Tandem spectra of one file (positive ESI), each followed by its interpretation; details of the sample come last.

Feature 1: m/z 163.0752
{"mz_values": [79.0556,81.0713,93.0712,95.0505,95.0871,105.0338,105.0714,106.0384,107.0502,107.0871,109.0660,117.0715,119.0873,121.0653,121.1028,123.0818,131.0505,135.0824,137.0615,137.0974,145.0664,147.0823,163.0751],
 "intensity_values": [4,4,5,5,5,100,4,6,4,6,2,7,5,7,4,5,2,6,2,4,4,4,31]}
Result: C10H11O2+; most likely C10H10O2 as [M+H]+. No structure assigned. tR 0.2 min.
Peaks:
105.0338 = C7H5O+
121.0653 = C8H9O+
163.0751 = C10H11O2+ (precursor)
Ranked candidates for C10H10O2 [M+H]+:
Allyl benzoate, C=CCOC(=O)c1ccccc1, p=47%
Benzoylacetone, CC(=O)CC(=O)c1ccccc1, p=13%
cyclopropyl benzoate, O=C(OC1CC1)c1ccccc1, p=9%
other, p=31%

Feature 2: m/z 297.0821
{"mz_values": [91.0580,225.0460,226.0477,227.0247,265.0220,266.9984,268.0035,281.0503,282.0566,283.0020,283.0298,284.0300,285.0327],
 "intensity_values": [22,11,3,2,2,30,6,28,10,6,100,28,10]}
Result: Not annotated. tR 0.3 min.

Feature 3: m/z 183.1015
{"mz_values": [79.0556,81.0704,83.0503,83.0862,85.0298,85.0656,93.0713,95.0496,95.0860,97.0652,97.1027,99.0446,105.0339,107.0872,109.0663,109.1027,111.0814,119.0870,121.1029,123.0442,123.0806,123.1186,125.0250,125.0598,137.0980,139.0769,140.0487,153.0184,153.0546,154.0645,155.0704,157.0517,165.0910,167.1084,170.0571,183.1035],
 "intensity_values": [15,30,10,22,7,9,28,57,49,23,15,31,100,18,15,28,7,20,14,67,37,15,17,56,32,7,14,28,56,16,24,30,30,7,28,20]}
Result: C10H15O3+; most likely C10H14O3 as [M+H]+. No structure assigned. tR 0.5 min.
Peaks:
81.0704 = C6H9+
83.0862 = C6H11+
85.0656 = C5H9O+
95.0496 = C6H7O+
95.0860 = C7H11+
97.0652 = C6H9O+
99.0446 = C5H7O2+
105.0339 = C7H5O+
111.0814 = C7H11O+
123.0442 = C7H7O2+
123.0806 = C8H11O+
125.0598 = C7H9O2+
153.0546 = C8H9O3+
155.0704 = C8H11O3+
165.0910 = C10H13O2+
183.1035 = C10H15O3+ (precursor)

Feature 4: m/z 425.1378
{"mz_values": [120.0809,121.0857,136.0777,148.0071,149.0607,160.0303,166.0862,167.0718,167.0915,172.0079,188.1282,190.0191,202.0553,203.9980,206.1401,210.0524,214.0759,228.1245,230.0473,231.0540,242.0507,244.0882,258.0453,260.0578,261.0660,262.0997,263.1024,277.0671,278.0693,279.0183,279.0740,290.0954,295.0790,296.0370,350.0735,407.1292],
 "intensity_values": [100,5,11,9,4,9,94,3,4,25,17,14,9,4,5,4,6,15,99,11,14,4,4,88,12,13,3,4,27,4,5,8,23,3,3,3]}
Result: Unknown. tR 0.6 min.

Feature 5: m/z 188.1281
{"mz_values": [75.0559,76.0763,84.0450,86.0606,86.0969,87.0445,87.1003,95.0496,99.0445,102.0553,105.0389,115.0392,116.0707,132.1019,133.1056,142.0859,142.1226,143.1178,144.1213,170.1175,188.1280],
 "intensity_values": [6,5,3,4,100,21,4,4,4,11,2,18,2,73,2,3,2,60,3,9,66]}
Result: C9H18NO3+; most likely C9H17NO3 as [M+H]+. No structure assigned. Class: Carboxylic acids and derivatives. tR 0.6 min.
Peaks:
76.0763 = C3H10NO+
86.0969 = C5H12N+
87.0445 = C4H7O2+
102.0553 = C4H8NO2+
115.0392 = C5H7O3+
132.1019 = C6H14NO2+
170.1175 = C9H16NO2+
188.1280 = C9H18NO3+ (precursor)

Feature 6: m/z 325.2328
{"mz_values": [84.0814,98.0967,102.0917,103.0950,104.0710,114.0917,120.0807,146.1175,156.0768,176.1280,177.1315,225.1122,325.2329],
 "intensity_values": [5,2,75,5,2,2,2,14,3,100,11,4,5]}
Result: Composition C14H33N2O6+; not identified further. Another ion of the same compound would help confirm this. tR 0.6 min.
Peaks:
84.0814 = C5H10N+
102.0917 = C5H12NO+
146.1175 = C7H16NO2+
176.1280 = C8H18NO3+
325.2329 = C14H33N2O6+ (precursor)

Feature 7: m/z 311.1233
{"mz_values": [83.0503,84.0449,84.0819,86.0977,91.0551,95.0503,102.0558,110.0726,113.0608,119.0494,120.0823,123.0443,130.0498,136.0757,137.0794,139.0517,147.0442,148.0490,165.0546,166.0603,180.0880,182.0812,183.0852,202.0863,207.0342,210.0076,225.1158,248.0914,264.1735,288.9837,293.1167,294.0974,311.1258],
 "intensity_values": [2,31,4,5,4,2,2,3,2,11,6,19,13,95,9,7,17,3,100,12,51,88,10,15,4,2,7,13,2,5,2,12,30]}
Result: C14H18N2O6, [M+H]+: Glutamyltyrosine or an isomer (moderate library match). NC(CCC(O)=NC(Cc1ccc(O)cc1)C(=O)O)C(=O)O. tR 0.7 min.
Peaks:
84.0449 = C4H6NO+
102.0558 = C4H8NO2+
119.0494 = C8H7O+
123.0443 = C7H7O2+
130.0498 = C5H8NO3+
136.0757 = C8H10NO+
147.0442 = C9H7O2+
165.0546 = C9H9O3+
182.0812 = C9H12NO3+
202.0863 = C12H12NO2+
248.0914 = C13H14NO4+
294.0974 = C14H16NO6+
311.1258 = C14H19N2O6+ (precursor)

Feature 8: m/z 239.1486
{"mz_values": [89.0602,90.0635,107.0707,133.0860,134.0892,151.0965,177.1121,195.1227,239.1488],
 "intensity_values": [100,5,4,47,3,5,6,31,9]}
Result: Composition C10H23O6+; not identified further. May be an in-source fragment. tR 0.7 min.
Peaks:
89.0602 = C4H9O2+
107.0707 = C4H11O3+
133.0860 = C6H13O3+
151.0965 = C6H15O4+
177.1121 = C8H17O4+
195.1227 = C8H19O5+
239.1488 = C10H23O6+ (precursor)

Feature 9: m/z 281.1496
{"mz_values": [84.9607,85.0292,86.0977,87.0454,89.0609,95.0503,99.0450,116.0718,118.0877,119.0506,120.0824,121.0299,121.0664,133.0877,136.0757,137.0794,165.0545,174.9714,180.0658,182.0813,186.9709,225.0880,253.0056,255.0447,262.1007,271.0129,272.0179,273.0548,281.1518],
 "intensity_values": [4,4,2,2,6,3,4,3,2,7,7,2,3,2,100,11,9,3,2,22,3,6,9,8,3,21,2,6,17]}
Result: C14H21N2O4+; most likely C14H20N2O4 as [M+H]+. No structure assigned. Class: Carboxylic acids and derivatives. tR 0.7 min.
Peaks:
99.0450 = C5H7O2+
136.0757 = C8H10NO+
165.0545 = C9H9O3+
182.0813 = C9H12NO3+
225.0880 = C10H13N2O4+
281.1518 = C14H21N2O4+ (precursor)

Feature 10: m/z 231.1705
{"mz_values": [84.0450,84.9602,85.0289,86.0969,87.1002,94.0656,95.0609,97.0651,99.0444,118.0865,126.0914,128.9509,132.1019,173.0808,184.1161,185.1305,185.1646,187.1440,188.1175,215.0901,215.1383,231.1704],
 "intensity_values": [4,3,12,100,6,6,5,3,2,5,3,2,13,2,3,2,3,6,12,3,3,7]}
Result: C11H23N2O3+; most likely C11H22N2O3 as [M+H]+. No structure assigned. tR 0.7 min.
Peaks:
84.0450 = C4H6NO+
85.0289 = C4H5O2+
86.0969 = C5H12N+
94.0656 = C6H8N+
95.0609 = C5H7N2+
118.0865 = C5H12NO2+
132.1019 = C6H14NO2+
187.1440 = C9H19N2O2+
231.1704 = C11H23N2O3+ (precursor)

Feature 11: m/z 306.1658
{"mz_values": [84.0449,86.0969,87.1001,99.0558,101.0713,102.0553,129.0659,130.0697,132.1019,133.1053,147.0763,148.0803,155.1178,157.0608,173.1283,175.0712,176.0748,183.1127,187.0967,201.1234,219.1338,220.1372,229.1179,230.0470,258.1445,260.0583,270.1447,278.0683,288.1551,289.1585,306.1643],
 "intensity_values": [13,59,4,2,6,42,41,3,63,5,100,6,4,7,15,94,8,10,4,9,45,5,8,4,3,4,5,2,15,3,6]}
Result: C12H24N3O6+; most likely C12H23N3O6 as [M+H]+. No structure assigned. tR 0.7 min.
Peaks:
84.0449 = C4H6NO+
86.0969 = C5H12N+
101.0713 = C4H9N2O+
102.0553 = C4H8NO2+
129.0659 = C5H9N2O2+
132.1019 = C6H14NO2+
147.0763 = C5H11N2O3+
155.1178 = C8H15N2O+
157.0608 = C6H9N2O3+
173.1283 = C8H17N2O2+
175.0712 = C6H11N2O4+
183.1127 = C9H15N2O2+
201.1234 = C9H17N2O3+
219.1338 = C9H19N2O4+
229.1179 = C10H17N2O4+
270.1447 = C12H20N3O4+
288.1551 = C12H22N3O5+
306.1643 = C12H24N3O6+ (precursor)
Ranked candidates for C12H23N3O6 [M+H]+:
Ser-Ser-Leu, CC(C)CC(NC(=O)C(CO)NC(=O)C(N)CO)C(=O)O, p=49%
Ser-Ser-Ile, CCC(C)C(NC(=O)C(CO)NC(=O)C(N)CO)C(=O)O, p=10%
other, p=41%

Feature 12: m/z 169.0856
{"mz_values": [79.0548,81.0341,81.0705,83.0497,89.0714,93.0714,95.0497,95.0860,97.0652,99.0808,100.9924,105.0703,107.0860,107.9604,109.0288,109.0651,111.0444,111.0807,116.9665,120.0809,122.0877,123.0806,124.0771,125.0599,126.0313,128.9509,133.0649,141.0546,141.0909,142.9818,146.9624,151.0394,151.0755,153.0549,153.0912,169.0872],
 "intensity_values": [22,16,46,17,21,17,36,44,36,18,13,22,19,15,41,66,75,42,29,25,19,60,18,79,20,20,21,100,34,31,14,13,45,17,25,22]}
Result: The ion is best explained as C9H13O3+. tR 0.8 min.
Peaks:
79.0548 = C6H7+
81.0341 = C5H5O+
81.0705 = C6H9+
83.0497 = C5H7O+
95.0497 = C6H7O+
95.0860 = C7H11+
97.0652 = C6H9O+
99.0808 = C6H11O+
105.0703 = C8H9+
107.0860 = C8H11+
109.0288 = C6H5O2+
109.0651 = C7H9O+
111.0444 = C6H7O2+
111.0807 = C7H11O+
123.0806 = C8H11O+
125.0599 = C7H9O2+
126.0313 = C6H6O3+•
133.0649 = C9H9O+
141.0546 = C7H9O3+
141.0909 = C8H13O2+
151.0755 = C9H11O2+
153.0549 = C8H9O3+
169.0872 = C9H13O3+ (precursor)

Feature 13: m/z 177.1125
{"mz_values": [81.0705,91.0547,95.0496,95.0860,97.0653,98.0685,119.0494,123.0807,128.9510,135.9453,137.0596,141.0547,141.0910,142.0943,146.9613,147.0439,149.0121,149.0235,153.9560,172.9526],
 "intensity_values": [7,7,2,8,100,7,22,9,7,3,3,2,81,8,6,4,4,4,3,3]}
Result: C8H17O4+; most likely C8H16O4 as [M+H]+. No structure assigned. tR 0.8 min.
Peaks:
81.0705 = C6H9+
91.0547 = C7H7+
95.0860 = C7H11+
97.0653 = C6H9O+
123.0807 = C8H11O+
141.0910 = C8H13O2+
Ranked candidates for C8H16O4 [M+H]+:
CC(O)C1(O)CCC(O)OC1C (in silico), p=18%
2,3-Dihydropyrenophorolic acid, CC(O)CCC(O)CCC(=O)O, p=4%
other, p=78%

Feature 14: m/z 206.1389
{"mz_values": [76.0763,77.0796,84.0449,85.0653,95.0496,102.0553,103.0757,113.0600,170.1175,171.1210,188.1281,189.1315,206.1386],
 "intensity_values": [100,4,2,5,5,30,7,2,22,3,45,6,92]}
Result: [M+H]+, C9H19NO4, CC(C)(CO)C(O)C(=O)NCCCO, Dexpanthenol [level 2]. tR 0.8 min.
Peaks:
76.0763 = C3H10NO+
84.0449 = C4H6NO+
85.0653 = C5H9O+
95.0496 = C6H7O+
102.0553 = C4H8NO2+ (*C(=O)NCCCO)
103.0757 = C5H11O2+ (*C(O)C(C)(C)CO)
113.0600 = C6H9O2+
170.1175 = C9H16NO2+
188.1281 = C9H18NO3+
206.1386 = C9H20NO4+ (precursor)

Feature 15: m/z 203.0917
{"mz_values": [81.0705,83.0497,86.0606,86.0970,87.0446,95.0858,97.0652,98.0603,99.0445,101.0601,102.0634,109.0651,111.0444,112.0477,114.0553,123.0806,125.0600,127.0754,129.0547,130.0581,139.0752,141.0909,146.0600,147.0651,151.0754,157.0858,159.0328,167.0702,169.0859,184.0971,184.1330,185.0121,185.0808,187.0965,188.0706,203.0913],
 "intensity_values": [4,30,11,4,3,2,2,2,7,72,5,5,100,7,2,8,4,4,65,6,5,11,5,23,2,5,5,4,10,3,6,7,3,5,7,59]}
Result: Composition C9H15O5+; not identified further. tR 0.9 min.
Peaks:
81.0705 = C6H9+
83.0497 = C5H7O+
99.0445 = C5H7O2+
101.0601 = C5H9O2+
109.0651 = C7H9O+
111.0444 = C6H7O2+
123.0806 = C8H11O+
125.0600 = C7H9O2+
127.0754 = C7H11O2+
129.0547 = C6H9O3+
139.0752 = C8H11O2+
141.0909 = C8H13O2+
147.0651 = C6H11O4+
157.0858 = C8H13O3+
167.0702 = C9H11O3+
203.0913 = C9H15O5+ (precursor)

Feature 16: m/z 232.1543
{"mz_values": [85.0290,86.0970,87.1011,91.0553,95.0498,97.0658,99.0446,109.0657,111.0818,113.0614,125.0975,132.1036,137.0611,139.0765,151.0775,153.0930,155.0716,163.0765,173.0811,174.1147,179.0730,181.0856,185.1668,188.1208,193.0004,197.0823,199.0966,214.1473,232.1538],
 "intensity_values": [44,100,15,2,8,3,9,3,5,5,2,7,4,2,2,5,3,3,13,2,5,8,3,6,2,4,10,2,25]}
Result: Composition C11H22NO4+; not identified further. tR 0.9 min.
Peaks:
85.0290 = C4H5O2+
86.0970 = C5H12N+
95.0498 = C6H7O+
99.0446 = C5H7O2+
173.0811 = C8H13O4+
232.1538 = C11H22NO4+ (precursor)

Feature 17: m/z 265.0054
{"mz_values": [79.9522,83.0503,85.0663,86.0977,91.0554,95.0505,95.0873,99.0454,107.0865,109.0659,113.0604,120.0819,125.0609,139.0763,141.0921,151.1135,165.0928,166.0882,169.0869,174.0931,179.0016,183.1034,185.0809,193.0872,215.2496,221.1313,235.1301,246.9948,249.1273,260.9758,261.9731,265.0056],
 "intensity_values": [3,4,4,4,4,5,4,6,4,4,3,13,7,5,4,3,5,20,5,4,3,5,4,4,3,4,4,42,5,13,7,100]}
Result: Not annotated. tR 0.9 min.

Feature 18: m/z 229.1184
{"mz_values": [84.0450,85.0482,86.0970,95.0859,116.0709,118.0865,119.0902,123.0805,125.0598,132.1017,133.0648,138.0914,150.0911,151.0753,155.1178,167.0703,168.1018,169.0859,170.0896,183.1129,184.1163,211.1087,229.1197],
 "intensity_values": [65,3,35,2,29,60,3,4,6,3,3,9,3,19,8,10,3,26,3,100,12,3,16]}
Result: C10H16N2O4, [M+H]+: Pyroglutamylvaline or an isomer (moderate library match). CC(C)C(NC(=O)C1CCC(=O)N1)C(=O)O. tR 1.0 min.
Peaks:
84.0450 = C4H6NO+
86.0970 = C5H12N+
116.0709 = C5H10NO2+
118.0865 = C5H12NO2+
138.0914 = C8H12NO+
155.1178 = C8H15N2O+
183.1129 = C9H15N2O2+
211.1087 = C10H15N2O3+
229.1197 = C10H17N2O4+ (precursor)

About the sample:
Species: Homo sapiens
Instrument: Q Exactive
Preparation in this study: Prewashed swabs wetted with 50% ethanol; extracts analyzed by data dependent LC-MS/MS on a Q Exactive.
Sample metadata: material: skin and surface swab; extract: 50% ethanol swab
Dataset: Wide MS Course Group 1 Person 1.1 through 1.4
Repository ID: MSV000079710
